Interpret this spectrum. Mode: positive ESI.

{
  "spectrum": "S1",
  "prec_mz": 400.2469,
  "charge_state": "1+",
  "data": [[81.070,22,"C6H9+"],[93.070,19,"C7H9+"],[95.085,25,"C7H11+"],[105.070,22,"C8H9+"],[107.085,25,"C8H11+"],[109.101,16,"C8H13+"],[119.085,15,"C9H11+"],[121.101,15,"C9H13+"],[123.117,14,"C9H15+"],[133.101,12,"C10H13+"],[135.117,12,"C10H15+"],[145.101,31,"C11H13+"],[159.116,19,"C12H15+"],[178.086,14,"C10H12NO2+"],[185.096,27,"C13H13O+"],[196.096,29,"C10H14NO3+"],[201.163,70,"C15H21+"],[220.124,19,"C17H16+•"],[233.133,12],[235.148,100,"C18H19+"],[237.127,27,"C17H17O+"],[261.127,68],[279.138,31],[307.169,19,"C21H23O2+ loss of C3H11NO2"],[347.199,28,"C24H27O2+ loss of 2 H2O + NH3"],[365.209,13],[382.237,14,"C24H32NO3+ loss of H2O"],[400.248,34,"C24H34NO4+ (precursor)"]]
}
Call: Tentative composition C24H34NO4+. Estimated probability 0.65. Retention 351 s.

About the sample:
Organism: Alternaria
Mass spectrometer: Q Exactive
Extract: ethyl acetate
Method: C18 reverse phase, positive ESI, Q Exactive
Material: fungal culture extract
Time: 3 weeks
Title: Chemical and Genetic Fungal Diversity
Accession: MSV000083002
